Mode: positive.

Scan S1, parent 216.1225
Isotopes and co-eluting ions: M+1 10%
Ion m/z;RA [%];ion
69.0699;9.7;C5H9+
73.0668;2.4;
85.0284;3.7;
86.0964;100.0;C5H12N+
132.1019;12.1;C6H14NO2+ loss of C4H4O2
151.9375;3.0;
157.0262;3.6;
170.1173;5.4;C9H16NO2+ loss of CH2O2
194.9648;2.0;
-> C10H18NO4+; most likely C10H17NO4 as [M+H]+. No structure assigned. Class: Carboxylic acids and derivatives. (p = 0.96). RT 6.4 min. Energy setting: 40.
Possible structures for C10H17NO4 [M+H]+ (probability): 0.26 4-methyl-2-(4-oxobutanoylamino)pentanoic acid, CC(C)CC(NC(=O)CCC=O)C(=O)O; 0.11 CCC(C)C(NC(=O)CCC=O)C(=O)O (in silico); 0.63 not listed

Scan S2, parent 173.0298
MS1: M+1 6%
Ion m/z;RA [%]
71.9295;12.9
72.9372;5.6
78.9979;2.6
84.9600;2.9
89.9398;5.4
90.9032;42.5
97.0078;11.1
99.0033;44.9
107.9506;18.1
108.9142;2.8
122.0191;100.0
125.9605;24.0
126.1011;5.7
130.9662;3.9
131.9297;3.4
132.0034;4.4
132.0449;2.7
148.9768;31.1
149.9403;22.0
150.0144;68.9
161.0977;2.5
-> Not annotated. RT 6.5 min. Energy setting: 40.

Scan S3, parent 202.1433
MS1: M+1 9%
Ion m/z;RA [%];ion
56.0500;5.5;C3H6N+
69.0699;20.3;C5H9+
72.9372;6.5;
82.9279;5.4;
84.9597;7.6;
88.0393;31.1;C3H6NO2+
93.0859;5.2;
98.0963;100.0;C6H12N+
116.1069;40.7;C6H14NO+ loss of C4H6O2
131.9741;5.9;
132.9702;5.3;
144.1018;57.9;C7H14NO2+ loss of C3H6O
150.9797;6.9;
-> C10H20NO3+; most likely C10H19NO3 as [M+H]+. No structure assigned. Class: Carboxylic acids and derivatives. (p = 0.98). RT 6.5 min. Energy setting: 40.
Possible structures for C10H19NO3 [M+H]+ (probability): 0.20 CCC(C)C(NCCC(C)=O)C(=O)O (in silico); 0.08 CC(=O)CC(C)NC(C(=O)O)C(C)C; 0.72 not listed

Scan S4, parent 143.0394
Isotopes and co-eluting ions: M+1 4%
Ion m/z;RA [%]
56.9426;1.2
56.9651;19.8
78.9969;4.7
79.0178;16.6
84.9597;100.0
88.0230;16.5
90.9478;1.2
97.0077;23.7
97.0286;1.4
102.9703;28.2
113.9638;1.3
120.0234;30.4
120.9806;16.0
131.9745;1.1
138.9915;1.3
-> No confident match or formula. RT 6.8 min. Energy setting: 40.

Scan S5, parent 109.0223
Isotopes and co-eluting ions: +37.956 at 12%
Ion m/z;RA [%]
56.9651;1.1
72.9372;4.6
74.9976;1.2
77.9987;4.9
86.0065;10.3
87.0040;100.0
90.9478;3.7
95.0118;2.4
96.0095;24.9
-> No annotation. RT 6.8 min. Energy setting: 40.

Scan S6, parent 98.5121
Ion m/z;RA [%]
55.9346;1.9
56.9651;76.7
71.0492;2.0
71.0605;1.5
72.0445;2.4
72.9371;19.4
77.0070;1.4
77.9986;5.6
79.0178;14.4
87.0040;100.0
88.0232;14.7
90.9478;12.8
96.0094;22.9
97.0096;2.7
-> No annotation. RT 6.8 min. Energy setting: 40.

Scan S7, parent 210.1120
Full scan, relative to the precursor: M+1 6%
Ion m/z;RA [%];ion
56.9651;7.5;
58.0653;5.3;C3H8N+
60.0810;30.3;C3H10N+
84.9597;28.9;
86.9553;5.7;
92.0769;6.1;
105.0341;6.3;C7H5O+
123.0438;6.4;C7H7O2+ loss of C4H9NO
137.0595;9.2;C8H9O2+ loss of C3H7NO
151.0391;100.0;C8H7O3+ loss of C3H9N
176.9801;6.0;
192.1031;6.6;
210.1128;33.0;C11H16NO3+ (precursor)
-> Ion formula C11H16NO3+; adduct and structure open. (p = 0.99). RT 6.8 min. Energy setting: 40.
Possible structures for C11H16NO3 [M]+ (probability): 0.35 [2-(3,4-dihydroxyphenyl)-2-oxoethyl]-trimethylammonium, C[N+](C)(C)CC(=O)c1ccc(O)c(O)c1; 0.65 not listed

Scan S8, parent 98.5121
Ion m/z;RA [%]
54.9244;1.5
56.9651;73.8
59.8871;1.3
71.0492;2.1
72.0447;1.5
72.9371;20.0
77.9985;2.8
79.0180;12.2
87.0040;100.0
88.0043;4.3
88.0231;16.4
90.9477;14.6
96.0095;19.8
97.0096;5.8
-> Unassigned. RT 7.0 min. Energy setting: 40.

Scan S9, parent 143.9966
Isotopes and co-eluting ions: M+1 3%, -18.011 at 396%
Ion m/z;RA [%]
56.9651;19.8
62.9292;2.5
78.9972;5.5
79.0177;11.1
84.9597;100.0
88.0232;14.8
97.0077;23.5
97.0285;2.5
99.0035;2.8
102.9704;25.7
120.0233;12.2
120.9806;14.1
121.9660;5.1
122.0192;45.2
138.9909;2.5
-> Not annotated. RT 7.1 min. Energy setting: 40.

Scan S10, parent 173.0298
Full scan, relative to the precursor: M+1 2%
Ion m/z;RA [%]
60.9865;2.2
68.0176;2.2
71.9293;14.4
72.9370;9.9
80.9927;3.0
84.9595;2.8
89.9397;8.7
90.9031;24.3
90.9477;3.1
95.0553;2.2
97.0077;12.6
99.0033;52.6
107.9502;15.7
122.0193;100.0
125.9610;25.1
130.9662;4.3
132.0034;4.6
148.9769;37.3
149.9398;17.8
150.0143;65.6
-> Unknown. RT 7.2 min. Energy setting: 40.

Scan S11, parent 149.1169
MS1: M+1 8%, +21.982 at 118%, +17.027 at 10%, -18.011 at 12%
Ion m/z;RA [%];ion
58.0653;3.5;
59.0494;100.0;C3H7O+ loss of C4H10O2
67.9354;2.0;
71.9295;11.6;
72.9372;2.0;
73.0647;85.5;C4H9O+ loss of C3H8O2
89.9401;4.5;
90.0090;2.3;
91.0542;50.4;
97.0078;10.9;
99.0032;20.2;
107.9504;10.6;
122.0190;40.8;
125.9607;18.4;
-> C7H17O3+; most likely C7H16O3 as [M+H]+. No structure assigned. (p = 0.91). RT 7.4 min. Energy setting: 40.

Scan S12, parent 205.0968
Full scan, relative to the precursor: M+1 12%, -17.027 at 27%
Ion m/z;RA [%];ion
53.8993;4.6;
86.8919;5.0;
94.8561;5.3;
118.0649;65.2;C8H8N+ (*c1c[nH]c2ccccc12)
132.0806;9.5;C9H10N+ (*Cc1c[nH]c2ccccc12)
143.0730;6.5;
144.0810;31.7;C10H10N+ loss of CH3NO2
145.0654;6.8;
146.0600;100.0;C9H8NO+ loss of C2H5NO
159.0915;9.3;C10H11N2+ tryptophan immonium
170.0593;8.5;C11H8NO+ loss of H2O + NH3
180.9066;6.2;
188.0711;50.0;C11H10NO2+ loss of NH3
-> [M+H]+, C11H12N2O2, NC(Cc1c[nH]c2ccccc12)C(=O)O, Tryptophan [level 2] No standard was run, so an isomer is possible. Belongs to Organoheterocyclic compounds / Indoles and derivatives. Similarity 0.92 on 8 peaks. RT 7.8 min. Energy setting: 40.

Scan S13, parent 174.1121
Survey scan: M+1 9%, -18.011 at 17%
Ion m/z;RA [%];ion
69.0700;10.0;C5H9+
86.0964;100.0;C5H12N+ loss of C3H4O3
87.0996;3.3;
99.0029;3.0;
122.0190;4.5;
128.1067;19.1;C7H14NO+ loss of CH2O2
132.1024;6.7;C6H14NO2+ loss of C2H2O
146.0599;1.3;
150.0140;1.3;
-> C8H16NO3+; most likely C8H15NO3 as [M+H]+. No structure assigned. Class: Carboxylic acids and derivatives. (p = 0.98). RT 8.1 min. Energy setting: 40.
Possible structures for C8H15NO3 [M+H]+ (probability): 0.19 N-acetyl-l-leucine, CC(=O)NC(CC(C)C)C(=O)O; 0.12 N-Acetyl-allo-isoleucine, CCC(C)C(NC(C)=O)C(=O)O; 0.10 N-acetyl-d-norleucine, CCCCC(NC(C)=O)C(=O)O; 0.59 not listed

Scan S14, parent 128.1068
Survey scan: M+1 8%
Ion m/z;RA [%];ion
55.0546;6.1;C4H7+ loss of C3H7NO
58.9891;2.5;
69.0700;37.0;C5H9+ loss of C2H5NO
82.0648;4.9;C5H8N+ loss of C2H6O
83.0494;4.8;C5H7O+ loss of C2H7N
83.9228;2.5;
86.0963;100.0;C5H12N+ loss of C2H2O
109.1015;3.0;
111.0807;2.6;
128.1067;17.8;C7H14NO+ (precursor)
-> Ion formula C7H14NO+; adduct and structure open. (p = 1.00). RT 8.1 min. Energy setting: 40.

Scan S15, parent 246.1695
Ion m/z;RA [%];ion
85.0285;100.0;C4H5O2+
124.0863;48.2;
134.1193;8.1;
134.1737;7.4;
246.1695;14.6;C12H24NO4+ (precursor)
-> Ion formula C12H24NO4+; adduct and structure open. (p = 0.91). RT 8.2 min. Energy setting: 40.

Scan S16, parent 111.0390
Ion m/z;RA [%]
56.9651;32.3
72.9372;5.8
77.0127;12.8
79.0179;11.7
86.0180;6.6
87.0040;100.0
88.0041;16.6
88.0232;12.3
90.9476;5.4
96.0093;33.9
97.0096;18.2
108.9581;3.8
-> Unknown. RT 8.2 min. Energy setting: 40.

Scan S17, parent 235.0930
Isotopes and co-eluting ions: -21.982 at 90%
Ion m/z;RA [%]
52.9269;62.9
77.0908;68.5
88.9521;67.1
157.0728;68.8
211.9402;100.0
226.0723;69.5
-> Unassigned. RT 8.3 min. Energy setting: 40.

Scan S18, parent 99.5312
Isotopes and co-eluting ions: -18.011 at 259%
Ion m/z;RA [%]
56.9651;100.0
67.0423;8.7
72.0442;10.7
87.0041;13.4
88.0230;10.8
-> No annotation. RT 8.4 min. Energy setting: 40.

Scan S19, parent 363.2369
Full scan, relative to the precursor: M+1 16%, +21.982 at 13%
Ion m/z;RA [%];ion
57.0338;24.2;C3H5O+
79.0546;29.7;C6H7+
81.0701;24.8;C6H9+
83.9074;18.2;
91.0539;20.3;C7H7+
93.0701;24.9;C7H9+
109.0648;26.2;C7H9O+
123.0807;26.2;C8H11O+
291.1944;100.0;C18H27O3+ loss of H8O4
333.7902;22.9;
-> C18H35O7+; most likely C18H34O7 as [M+H]+. No structure assigned. (p = 0.88). RT 8.7 min. Energy setting: 40.

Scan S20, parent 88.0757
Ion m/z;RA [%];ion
50.9536;1.7;
55.0546;3.0;
56.9651;3.3;
60.0447;10.9;C2H6NO+ loss of C2H4
67.8878;1.7;
70.0652;30.4;C4H8N+ loss of H2O
71.0495;3.7;C4H7O+ loss of NH3
72.0808;2.5;
88.0757;100.0;C4H10NO+ (precursor)
-> C4H10NO+; most likely C4H9NO as [M+H]+. No structure assigned. (p = 0.88). RT 8.9 min. Energy setting: 40.
Possible structures for C4H9NO [M+H]+ (probability): 0.43 N-ethylacetamide, CCNC(C)=O; 0.06 3-methylazetidin-2-ol, CC1CNC1O; 0.06 1-methylazetidin-2-ol, CN1CCC1O; 0.04 2-methylazetidin-2-ol, CC1(O)CCN1; 0.41 not listed

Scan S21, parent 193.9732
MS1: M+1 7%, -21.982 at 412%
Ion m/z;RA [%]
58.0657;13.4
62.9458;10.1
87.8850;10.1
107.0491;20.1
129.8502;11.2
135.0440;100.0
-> Unknown. RT 8.9 min. Energy setting: 40.

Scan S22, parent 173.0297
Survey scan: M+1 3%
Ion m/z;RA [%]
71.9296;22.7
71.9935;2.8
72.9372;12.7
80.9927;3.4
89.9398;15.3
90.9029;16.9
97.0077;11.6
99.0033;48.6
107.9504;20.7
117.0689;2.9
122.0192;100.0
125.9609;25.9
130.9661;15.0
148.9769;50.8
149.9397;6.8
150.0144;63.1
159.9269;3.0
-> Unknown. RT 9.0 min. Energy setting: 40.

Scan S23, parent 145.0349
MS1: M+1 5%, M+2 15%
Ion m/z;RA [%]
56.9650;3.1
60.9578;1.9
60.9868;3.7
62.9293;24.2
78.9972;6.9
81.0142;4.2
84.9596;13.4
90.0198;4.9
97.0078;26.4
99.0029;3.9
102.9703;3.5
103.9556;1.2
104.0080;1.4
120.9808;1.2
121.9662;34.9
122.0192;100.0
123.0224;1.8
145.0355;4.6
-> Unassigned. RT 9.0 min. Energy setting: 40.

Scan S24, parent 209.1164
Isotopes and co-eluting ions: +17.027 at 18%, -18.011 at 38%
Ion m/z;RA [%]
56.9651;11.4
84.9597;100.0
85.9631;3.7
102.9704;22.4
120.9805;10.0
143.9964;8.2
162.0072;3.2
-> No confident match or formula. RT 9.2 min. Energy setting: 40.

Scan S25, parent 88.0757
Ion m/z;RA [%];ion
56.9650;1.8;
59.0724;1.4;
60.0446;7.0;C2H6NO+ loss of C2H4
70.0653;36.0;C4H8N+ loss of H2O
71.0131;2.8;
71.0494;2.1;C4H7O+ loss of NH3
72.0808;7.9;
88.0757;100.0;C4H10NO+ (precursor)
-> C4H10NO+; most likely C4H9NO as [M+H]+. No structure assigned. (p = 0.88). RT 9.3 min. Energy setting: 40.
Possible structures for C4H9NO [M+H]+ (probability): 0.43 N-ethylacetamide, CCNC(C)=O; 0.06 3-methylazetidin-2-ol, CC1CNC1O; 0.06 1-methylazetidin-2-ol, CN1CCC1O; 0.04 2-methylazetidin-2-ol, CC1(O)CCN1; 0.41 not listed

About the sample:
Organism or sample type: Canis lupus familiaris
MS platform: Thermo Q Exactive Orbitrap
Run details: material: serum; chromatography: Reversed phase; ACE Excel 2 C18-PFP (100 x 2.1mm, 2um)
Study: Canine Diabetes - Preliminary Evaluation of Testing Methods
Repository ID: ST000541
